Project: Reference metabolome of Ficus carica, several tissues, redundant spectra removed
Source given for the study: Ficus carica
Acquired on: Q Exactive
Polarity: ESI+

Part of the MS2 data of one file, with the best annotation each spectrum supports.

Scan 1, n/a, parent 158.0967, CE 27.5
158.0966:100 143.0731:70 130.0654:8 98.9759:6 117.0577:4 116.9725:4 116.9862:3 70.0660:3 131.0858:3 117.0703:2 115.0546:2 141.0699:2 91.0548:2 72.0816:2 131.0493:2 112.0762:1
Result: Ion C11H12N+, likely [M+H]+ of C11H11N; structure open. Estimated probability 0.87.

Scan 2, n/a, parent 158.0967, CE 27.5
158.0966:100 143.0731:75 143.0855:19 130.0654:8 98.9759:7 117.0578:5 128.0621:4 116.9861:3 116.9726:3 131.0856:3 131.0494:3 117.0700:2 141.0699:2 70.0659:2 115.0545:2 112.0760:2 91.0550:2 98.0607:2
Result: Fragments: 131.0856 C10H11+, 130.0654 C9H8N+. Ion C11H12N+, likely [M+H]+ of C11H11N; structure open. Estimated probability 0.85.

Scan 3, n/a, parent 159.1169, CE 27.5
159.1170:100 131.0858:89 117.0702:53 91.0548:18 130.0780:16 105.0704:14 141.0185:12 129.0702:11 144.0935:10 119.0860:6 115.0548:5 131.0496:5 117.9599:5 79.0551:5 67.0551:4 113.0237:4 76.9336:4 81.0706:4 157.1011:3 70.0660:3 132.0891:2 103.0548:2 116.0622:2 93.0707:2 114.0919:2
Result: Main product ions: 131.0858 C10H11+, 117.0702 C9H9+, 105.0704 C8H9+, 91.0548 C7H7+. The ion is C12H15+. Estimated probability 1.00.

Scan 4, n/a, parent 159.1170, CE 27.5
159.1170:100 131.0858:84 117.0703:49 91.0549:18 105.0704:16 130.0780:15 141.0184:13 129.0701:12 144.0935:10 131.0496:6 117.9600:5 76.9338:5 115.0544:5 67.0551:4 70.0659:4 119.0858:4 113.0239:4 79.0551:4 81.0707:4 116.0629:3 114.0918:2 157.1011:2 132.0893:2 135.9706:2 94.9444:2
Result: Fragment formulas: 131.0858 C10H11+, 117.0703 C9H9+, 105.0704 C8H9+, 91.0549 C7H7+. The ion is C12H15+. Estimated probability 1.00.

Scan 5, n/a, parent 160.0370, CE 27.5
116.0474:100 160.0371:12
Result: Ion C7H7NNaO2+, likely [M+Na]+ of C7H7NO2; structure open. Estimated probability 0.98.
Candidates for C7H7NO2 [M+Na]+, with the chance of each: 0.19 2-Pyridylacetic acid, O=C(O)Cc1ccccn1 | 0.03 6-methylpyridine-2-carboxylic acid, Cc1cccc(C(=O)O)n1 | 0.78 none of these

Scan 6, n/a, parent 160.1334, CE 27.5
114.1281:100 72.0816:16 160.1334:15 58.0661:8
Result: Main product ions: 114.1281 C7H16N+, 72.0816 C4H10N+, 58.0661 C3H8N+. The ion is C8H18NO2+. Class: Carboxylic acids and derivatives. Estimated probability 1.00.

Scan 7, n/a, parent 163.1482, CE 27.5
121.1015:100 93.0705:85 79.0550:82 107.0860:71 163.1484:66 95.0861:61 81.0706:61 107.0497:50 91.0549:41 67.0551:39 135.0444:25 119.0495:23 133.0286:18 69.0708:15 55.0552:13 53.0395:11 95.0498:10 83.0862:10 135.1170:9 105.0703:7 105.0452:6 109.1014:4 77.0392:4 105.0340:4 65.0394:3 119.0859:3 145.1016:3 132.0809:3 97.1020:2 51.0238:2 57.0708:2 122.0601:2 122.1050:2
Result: Fragment formulas: 121.1015 C9H13+, 93.0705 C7H9+. The ion is C12H19+. Estimated probability 1.00.

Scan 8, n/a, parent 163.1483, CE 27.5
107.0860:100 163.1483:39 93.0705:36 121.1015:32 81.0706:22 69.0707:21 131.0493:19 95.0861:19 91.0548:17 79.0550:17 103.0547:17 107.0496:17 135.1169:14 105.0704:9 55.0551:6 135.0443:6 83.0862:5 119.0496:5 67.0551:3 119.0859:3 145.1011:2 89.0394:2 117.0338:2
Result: Assigned ions: 107.0860 C8H11+, 93.0705 C7H9+. The ion is C12H19+. Estimated probability 1.00.
